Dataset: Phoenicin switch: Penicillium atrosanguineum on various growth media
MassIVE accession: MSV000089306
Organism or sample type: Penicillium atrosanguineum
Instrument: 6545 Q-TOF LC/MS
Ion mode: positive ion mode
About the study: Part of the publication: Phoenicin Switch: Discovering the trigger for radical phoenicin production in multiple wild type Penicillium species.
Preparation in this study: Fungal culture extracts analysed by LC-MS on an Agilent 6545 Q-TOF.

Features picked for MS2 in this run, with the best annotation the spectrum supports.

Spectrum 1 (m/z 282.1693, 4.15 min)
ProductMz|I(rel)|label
161.1313|100|C12H17+
131.0852|83|C10H11+
149.0962|73|C10H13O+
105.0694|59|C8H9+
159.1167|59|C12H15+
107.0849|45|C8H11+
133.1009|38|C10H13+
57.0332|38|C3H5O+
187.1116|35|C13H15O+ (C2H9NO3 lost)
218.1554|34|
142.0867|33|C7H12NO2+
215.1064|32|C14H15O2+ (CH9NO2 lost)
119.0835|32|
246.1496|26|C15H20NO2+ (2 H2O lost)
85.0634|23|
169.1007|20|C13H13+
93.0689|20|C7H9+
97.0654|19|C6H9O+
83.0859|19|C6H11+
177.0895|17|
95.0847|15|C7H11+
205.1215|14|C13H17O2+ (C2H7NO2 lost)
Assignment: The ion is C15H24NO4+.

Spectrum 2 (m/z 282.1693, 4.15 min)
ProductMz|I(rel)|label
91.0537|100|C7H7+
93.0693|86|C7H9+
105.0702|51|C8H9+
107.0841|35|
43.0175|24|C2H3O+
79.0533|22|C6H7+
65.0384|19|C5H5+
131.0857|19|C10H11+
55.0545|19|C4H7+
41.0372|19|
133.0999|15|C10H13+
135.0804|15|C9H11O+
83.0117|14|C4H3O2+
81.0695|12|C6H9+
149.0964|11|C10H13O+
95.0854|11|C7H11+
84.9585|10|
57.0337|10|C3H5O+
95.0500|9|C6H7O+
71.0490|9|C4H7O+
92.0554|9|
121.0641|9|C8H9O+
Assignment: The ion is C15H24NO4+.

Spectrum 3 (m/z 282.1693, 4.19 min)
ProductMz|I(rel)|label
233.1169|100|C14H17O3+ (CH7NO lost)
218.1534|63|C14H20NO+ (CH2O2 + H2O lost)
251.1287|52|C14H19O4+ (CH5N lost)
282.1707|46|C15H24NO4+ (precursor)
264.1595|36|C15H22NO3+ (H2O lost)
142.0864|34|C7H12NO2+
246.1475|30|C15H20NO2+ (2 H2O lost)
205.1231|29|C13H17O2+ (C2H7NO2 lost)
189.1260|26|C13H17O+ (C2H7NO3 lost)
161.1313|21|C12H17+
215.1078|19|C14H15O2+ (CH9NO2 lost)
236.1623|17|
149.0965|15|C10H13O+
187.1116|14|C13H15O+ (C2H9NO3 lost)
131.0861|11|C10H11+
114.0565|11|
159.1154|11|
95.0470|9|
121.0985|8|
207.1361|7|
209.0605|6|
161.0945|6|
Assignment: C15H24NO4+; most likely C15H23NO4 as [M+H]+. No structure assigned.

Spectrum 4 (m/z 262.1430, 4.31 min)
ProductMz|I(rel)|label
199.1117|100|C14H15O+ (CH5NO2 lost)
227.1048|80|C15H15O2+ (H2O + NH3 lost)
147.0805|25|C10H11O+
201.1258|24|C14H17O+ (CH3NO2 lost)
81.0690|22|C6H9+
156.0910|22|
119.0854|19|C9H11+
171.1185|18|
43.0176|17|C2H3O+
244.1308|17|
212.0845|17|
157.1028|16|
183.1152|15|
112.0751|15|C6H10NO+
121.1022|12|
185.0959|12|C13H13O+ (C2H7NO2 lost)
181.1023|12|
135.0795|10|C9H11O+
209.0928|9|
98.0589|9|C5H8NO+
94.0625|9|
122.0625|8|
Assignment: The ion is C15H20NO3+.

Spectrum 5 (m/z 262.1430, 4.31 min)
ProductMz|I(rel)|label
105.0697|100|C8H9+
199.1101|79|C14H15O+ (CH5NO2 lost)
119.0844|72|C9H11+
156.0931|54|C12H12+•
227.1050|39|C15H15O2+ (H2O + NH3 lost)
79.0534|34|C6H7+
171.1181|32|
93.0690|31|C7H9+
125.0591|30|C7H9O2+
220.1528|30|
110.0598|26|C6H8NO+
184.0891|26|C13H12O+•
129.0690|24|C10H9+
147.0792|23|C10H11O+
91.0539|23|C7H7+
141.0711|21|
81.0689|19|C6H9+
131.0860|19|C10H11+
171.0794|18|C12H11O+ (C3H9NO2 lost)
155.0842|18|
173.0970|17|C12H13O+ (C3H7NO2 lost)
158.0730|16|C11H10O+•
Assignment: The ion is C15H20NO3+.
Ranked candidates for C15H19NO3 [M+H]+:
  11% CC1=C2CC3(C)C(C=CC(=O)C3C)CC2(N)OC1=O (in silico)
  89% something else

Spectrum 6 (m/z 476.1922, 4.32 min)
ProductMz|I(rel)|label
213.1024|100|C13H13N2O+
458.1813|16|C25H24N5O4+ (H2O lost)
440.1703|13|C25H22N5O3+ (2 H2O lost)
228.0769|10|C12H10N3O2+
185.1067|8|C12H13N2+
201.1018|3|C12H13N2O+
Assignment: Level 3: related to the [M+H]+ ion of Scequinadoline I, CC(C)C1(O)NC(=O)C(CC2(O)c3ccccc3N3C(=O)C(C)(C)NC32)n2c1nc1ccccc1c2=O, with -C2H4 (-28.0313 Da). So [M+H]+ of C25H25N5O5. The link is tentative.

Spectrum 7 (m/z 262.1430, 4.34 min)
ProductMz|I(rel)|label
199.1114|100|C14H15O+ (CH5NO2 lost)
227.1059|93|C15H15O2+ (H2O + NH3 lost)
201.1266|34|C14H17O+ (CH3NO2 lost)
183.1153|28|C14H15+ (CH5NO3 lost)
171.1150|27|
119.0844|20|C9H11+
159.1172|19|C12H15+
173.1322|15|C13H17+ (C2H3NO3 lost)
212.0795|12|
183.0811|12|C13H11O+ (C2H9NO2 lost)
209.0952|11|C15H13O+ (2 H2O + NH3 lost)
145.0973|10|
79.0531|9|C6H7+
184.0835|9|
151.0737|8|
125.0628|8|
91.0545|8|C7H7+
244.1318|8|C15H18NO2+ (H2O lost)
162.0915|7|C10H12NO+
245.1147|7|
173.0946|7|
115.0524|7|
Assignment: The ion is C15H20NO3+.

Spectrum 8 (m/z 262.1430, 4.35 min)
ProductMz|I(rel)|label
77.0380|100|C6H5+
91.0550|65|C7H7+
79.0532|55|C6H7+
119.0841|38|
105.0692|35|C8H9+
43.0176|29|C2H3O+
55.0546|28|C4H7+
156.0940|27|C12H12+•
141.0697|26|C11H9+
67.0540|25|C5H7+
167.0841|24|
65.0362|21|
155.0845|20|C12H11+
143.0847|18|C11H11+
183.0784|17|
117.0692|17|C9H9+
103.0550|17|C8H7+
169.0634|17|C12H9O+ (C3H11NO2 lost)
128.0617|16|C10H8+•
134.0984|15|
142.0741|14|
157.1049|13|
Assignment: The ion is C15H20NO3+.

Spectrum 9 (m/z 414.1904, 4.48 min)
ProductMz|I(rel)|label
396.1801|100|C23H26NO5+ (H2O lost)
163.0745|19|C10H11O2+
219.0999|17|C13H15O3+
196.0963|16|C10H14NO3+
177.0901|13|C11H13O2+
150.0917|9|C9H12NO+
222.0744|8|C11H12NO4+
201.0913|8|C13H13O2+
173.0975|8|
368.1846|5|C22H26NO4+ (CH2O2 lost)
175.1129|5|
278.1035|5|C14H16NO5+
135.0809|4|C9H11O+
414.1853|4|
147.0527|3|
Assignment: C23H28NO6+; most likely C23H27NO6 as [M+H]+. No structure assigned.

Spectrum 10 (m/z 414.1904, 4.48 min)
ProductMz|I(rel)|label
163.0750|100|C10H11O2+
135.0809|77|C9H11O+
177.0899|71|C11H13O2+
121.0645|67|C8H9O+
196.0972|66|C10H14NO3+
150.0918|64|C9H12NO+
396.1789|50|C23H26NO5+ (H2O lost)
222.0755|45|C11H12NO4+
173.0959|44|C12H13O+
43.0178|40|C2H3O+
175.1127|39|
201.0915|35|C13H13O2+
219.1026|34|C13H15O3+
165.0525|26|
176.0677|22|
191.1085|22|
107.0485|16|C7H7O+
145.0646|14|C10H9O+
119.0482|14|C8H7O+
350.1719|13|C19H26O6+•
164.0780|11|
175.0717|10|
Assignment: C23H28NO6+; most likely C23H27NO6 as [M+H]+. No structure assigned.

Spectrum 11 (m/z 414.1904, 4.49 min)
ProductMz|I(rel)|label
43.0179|100|C2H3O+
150.0910|92|C9H12NO+
135.0808|48|C9H11O+
163.0758|25|C10H11O2+
93.0698|23|C7H9+
119.0497|23|C8H7O+
177.0903|21|C11H13O2+
121.0648|21|C8H9O+
173.0963|20|C12H13O+
123.0430|14|C7H7O2+
91.0550|14|C7H7+
176.0702|12|C10H10NO2+
147.0443|12|C9H7O2+
107.0855|11|C8H11+
77.0383|10|C6H5+
149.0961|8|C10H13O+
201.0924|7|
147.0777|6|
131.0861|6|C10H11+
159.0791|5|C11H11O+
165.0531|5|
107.0476|5|
Assignment: C23H28NO6+; most likely C23H27NO6 as [M+H]+. No structure assigned.

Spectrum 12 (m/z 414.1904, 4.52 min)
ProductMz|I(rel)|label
396.1803|100|C23H26NO5+ (H2O lost)
196.0962|21|C10H14NO3+
163.0747|15|C10H11O2+
150.0904|11|C9H12NO+
173.0959|9|C12H13O+
219.1022|8|C13H15O3+
222.0763|8|C11H12NO4+
201.0890|6|
135.0811|5|C9H11O+
175.1125|4|
397.1803|3|
177.0912|3|
Assignment: C23H28NO6+; most likely C23H27NO6 as [M+H]+. No structure assigned.

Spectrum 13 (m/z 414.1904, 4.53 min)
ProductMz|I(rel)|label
43.0177|100|C2H3O+
150.0905|90|C9H12NO+
135.0806|47|C9H11O+
121.0651|38|C8H9O+
123.0446|26|C7H7O2+
176.0704|24|C10H10NO2+
93.0698|23|C7H9+
173.0968|18|C12H13O+
117.0699|14|C9H9+
91.0534|14|C7H7+
177.0911|12|C11H13O2+
149.0968|11|C10H13O+
107.0845|10|C8H11+
163.0745|10|C10H11O2+
119.0482|10|C8H7O+
147.0443|9|C9H7O2+
175.1116|8|C12H15O+
165.0547|6|C9H9O3+
107.0483|6|C7H7O+
219.0994|6|
109.0643|5|C7H9O+
105.0694|4|
Assignment: C23H28NO6+; most likely C23H27NO6 as [M+H]+. No structure assigned. Class: Carboxylic acids and derivatives.

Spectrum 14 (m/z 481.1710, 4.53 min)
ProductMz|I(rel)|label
191.0804|100|C10H11N2O2+
481.1709|82|C24H25N4O7+ (precursor)
401.1600|65|
183.0912|60|C12H11N2+
446.1577|53|C24H22N4O5+•
211.0864|28|C13H11N2O+
463.1597|28|C24H23N4O6+ (H2O lost)
445.1496|21|C24H21N4O5+ (2 H2O lost)
330.1234|20|C20H16N3O2+
255.1134|20|C15H15N2O2+
383.1478|12|
427.1419|11|C24H19N4O4+ (3 H2O lost)
186.0782|10|C11H10N2O+•
156.0804|9|C11H10N+
256.0837|9|
273.0881|9|C14H13N2O4+
173.0676|9|C5H9N4O3+
402.1609|7|
355.1554|6|
401.1236|6|C22H17N4O4+ (C2H8O3 lost)
357.1367|6|
373.1627|5|
Assignment: C24H25N4O7+; most likely C24H24N4O7 as [M+H]+. No structure assigned.
Ranked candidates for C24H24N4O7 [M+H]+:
  10% CC(O)c1nc2ccccc2c(=O)n1C(CC1(O)c2ccccc2N2C(=O)C(C)N(O)C21)C(=O)O (in silico)
  90% something else

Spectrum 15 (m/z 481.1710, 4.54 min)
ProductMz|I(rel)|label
183.0914|100|C12H11N2+
191.0806|37|C10H11N2O2+
186.0789|28|C11H10N2O+•
256.0841|24|C14H12N2O3+•
199.0868|22|C12H11N2O+
211.0846|14|C10H13NO4+•
255.1122|11|C15H15N2O2+
355.1530|11|
173.0696|10|C10H9N2O+
446.1589|10|
273.0873|9|C14H13N2O4+
463.1599|8|C24H23N4O6+ (H2O lost)
197.0714|8|C12H9N2O+
401.1571|8|
227.0785|7|
248.0834|4|
213.1006|4|C13H13N2O+
188.0720|4|
330.1245|4|
148.0600|4|
148.0727|3|
Assignment: C24H25N4O7+; most likely C24H24N4O7 as [M+H]+. No structure assigned.

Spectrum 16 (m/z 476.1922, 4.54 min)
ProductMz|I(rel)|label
440.1716|100|C25H22N5O3+ (2 H2O lost)
213.1023|83|C13H13N2O+
458.1825|65|C25H24N5O4+ (H2O lost)
476.1923|17|C25H26N5O5+ (precursor)
228.0760|9|C12H10N3O2+
185.1071|4|
Assignment: C25H26N5O5+; most likely C25H25N5O5 as [M+H]+. No structure assigned.
Ranked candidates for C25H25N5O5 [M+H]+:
  19% CC1(C)NC2N(C1=O)c1ccccc1C2(O)CC1C(=O)NC(C)(O)c2nc3ccccc3c(=O)n21 (in silico)
  81% something else

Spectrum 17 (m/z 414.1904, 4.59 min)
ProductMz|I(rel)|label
150.0905|100|C9H12NO+
163.0745|75|C10H11O2+
396.1763|60|
196.0956|49|C10H14NO3+
175.1091|48|
177.0916|46|C11H13O2+
222.0751|29|C11H12NO4+
135.0804|27|C9H11O+
201.0921|27|
173.0966|27|C12H13O+
43.0170|23|C2H3O+
93.0689|22|C7H9+
219.1008|20|C13H15O3+
121.0655|10|C8H9O+
133.1038|10|
208.1318|8|C12H18NO2+
372.1760|8|
275.1650|7|C17H23O3+
204.1004|7|C12H14NO2+
191.1034|7|
153.0683|7|
165.0531|7|
Assignment: C23H28NO6+; most likely C23H27NO6 as [M+H]+. No structure assigned.

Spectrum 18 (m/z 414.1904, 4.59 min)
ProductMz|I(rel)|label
135.0809|100|C9H11O+
43.0174|85|C2H3O+
150.0901|58|C9H12NO+
121.0640|57|C8H9O+
91.0536|29|C7H7+
107.0865|28|
93.0690|25|C7H9+
173.0970|22|C12H13O+
176.0717|19|
107.0480|16|C7H7O+
77.0380|15|C6H5+
119.0494|14|C8H7O+
201.0903|14|C13H13O2+
147.0446|12|C9H7O2+
204.0678|10|
131.0836|10|
146.0732|9|
142.0783|8|
79.0531|8|C6H7+
177.0937|8|
83.0103|8|
69.0337|6|C4H5O+
Assignment: C23H28NO6+; most likely C23H27NO6 as [M+H]+. No structure assigned. Class: Carboxylic acids and derivatives.

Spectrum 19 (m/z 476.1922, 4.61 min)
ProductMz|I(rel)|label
440.1702|100|C25H22N5O3+ (2 H2O lost)
213.1016|87|C13H13N2O+
458.1797|47|C25H24N5O4+ (H2O lost)
476.1907|19|C25H26N5O5+ (precursor)
228.0775|10|
186.2230|3|
Assignment: C25H26N5O5+; most likely C25H25N5O5 as [M+H]+. No structure assigned. Class: Diazanaphthalenes.
Ranked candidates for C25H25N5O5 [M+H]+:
  19% CC1(C)NC2N(C1=O)c1ccccc1C2(O)CC1C(=O)NC(C)(O)c2nc3ccccc3c(=O)n21 (in silico)
  81% something else

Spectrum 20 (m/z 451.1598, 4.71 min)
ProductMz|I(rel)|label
371.1508|100|
197.1067|71|C13H13N2+
225.1025|51|C14H13N2O+
416.1507|11|
147.0551|8|C8H7N2O+ from *n1cnc2ccccc2c1=O
451.1575|4|C23H23N4O6+ (precursor)
433.1559|4|
287.1020|3|C15H15N2O4+
415.1405|3|C23H19N4O4+ (2 H2O lost)
159.0576|3|
Assignment: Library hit: CC1(C)C(=O)N2c3ccccc3C(O)(CC(C(=O)O)n3cnc4ccccc4c3=O)C2N1O; C23H22N4O6; [M+H]+.

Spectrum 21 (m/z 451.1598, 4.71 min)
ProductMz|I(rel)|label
197.1071|100|C13H13N2+
225.1013|17|C14H13N2O+
213.1019|13|C13H13N2O+
270.0997|8|
156.0806|8|C11H10N+
56.0491|4|
Assignment: [M+H]+ of C23H22N4O6; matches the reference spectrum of CC1(C)C(=O)N2c3ccccc3C(O)(CC(C(=O)O)n3cnc4ccccc4c3=O)C2N1O. (Diazanaphthalenes)

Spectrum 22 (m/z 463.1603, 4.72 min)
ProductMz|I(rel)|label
169.0760|100|C11H9N2+
229.0969|87|C13H13N2O2+
171.0921|86|C11H11N2+
183.0909|50|C12H11N2+
211.0848|35|C13H11N2O+
199.0879|30|
185.1076|27|C12H13N2+
213.0644|16|C12H9N2O2+
168.0805|13|C12H10N+
193.0771|13|
241.0572|12|C8H9N4O5+
167.0598|11|C11H7N2+
271.0986|10|
171.0553|10|C10H7N2O+
232.0844|9|
217.0596|9|C11H9N2O3+
174.0554|8|C10H8NO2+
199.0492|8|C11H7N2O2+
201.0649|8|C11H9N2O2+
197.0649|7|
159.0548|7|C9H7N2O+
355.1532|7|
Assignment: C24H23N4O6+; most likely C24H22N4O6 as [M+H]+. No structure assigned.

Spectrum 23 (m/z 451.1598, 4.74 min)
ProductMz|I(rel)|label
197.1074|100|C13H13N2+
371.1491|98|
225.1019|59|C14H13N2O+
416.1483|20|C23H20N4O4+•
451.1578|16|C23H23N4O6+ (precursor)
433.1535|9|
343.1560|7|C21H19N4O+
287.1039|7|C15H15N2O4+
147.0555|6|C8H7N2O+ from *n1cnc2ccccc2c1=O
213.0982|5|C8H13N4O3+
397.1269|4|C23H17N4O3+ (3 H2O lost)
270.0977|4|C12H16NO6+
357.1373|3|
198.1126|3|
415.1364|3|
148.0475|3|
Assignment: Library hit: c1ccc2c(c1)C(O)(CC(C(=O)O)n1cnc3ccccc3c1=O)C1N2C(=O)C(C)(C)N1O; C23H22N4O6; [M+H]+. Compound class: Diazanaphthalenes.

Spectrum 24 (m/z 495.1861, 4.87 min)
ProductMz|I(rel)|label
197.1074|100|C13H13N2+
213.1024|19|C13H13N2O+
191.0801|15|C10H11N2O2+
415.1733|12|
225.1023|12|C14H13N2O+
200.0925|12|C9H14NO4+
270.0999|11|C15H14N2O3+•
330.1238|9|C20H16N3O2+
269.1273|8|C16H17N2O2+
241.0976|8|C14H13N2O2+
460.1730|8|
287.1024|4|C15H15N2O4+
477.1786|4|C25H25N4O6+ (H2O lost)
197.0717|4|C12H9N2O+
397.1614|4|
227.1199|4|
199.1218|4|
120.0431|3|
369.1693|3|
Assignment: C25H27N4O7+; most likely C25H26N4O7 as [M+H]+. No structure assigned. Class: Carboxylic acids and derivatives.
Ranked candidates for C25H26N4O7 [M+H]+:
  19% CC(O)c1nc2ccccc2c(=O)n1C(CC1(O)c2ccccc2N2C(=O)C(C)(C)N(O)C21)C(=O)O (in silico)
  81% something else

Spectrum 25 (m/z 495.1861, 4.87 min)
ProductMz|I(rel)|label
197.1077|100|C13H13N2+
156.0808|45|C11H10N+
185.1072|40|C12H13N2+
213.1015|36|C13H13N2O+
56.0492|17|C3H6N+
129.0694|17|C10H9+
270.1018|14|C18H12N3+
172.0981|13|C11H12N2+•
197.0693|13|C12H9N2O+
182.0825|12|C12H10N2+•
183.0913|11|C12H11N2+
200.0930|10|
191.0802|8|C10H11N2O2+
199.1222|8|C13H15N2+
173.0700|8|C10H9N2O+
188.0676|8|
241.0990|8|
180.0817|7|C13H10N+
198.1111|6|
224.0892|6|
41.0373|6|
171.0883|5|C6H11N4O2+
Assignment: C25H27N4O7+; most likely C25H26N4O7 as [M+H]+. No structure assigned.
Ranked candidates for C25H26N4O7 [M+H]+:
  17% CC(O)c1nc2ccccc2c(=O)n1C(CC1(O)c2ccccc2N2C(=O)C(C)(C)N(O)C21)C(=O)O (in silico)
  83% something else
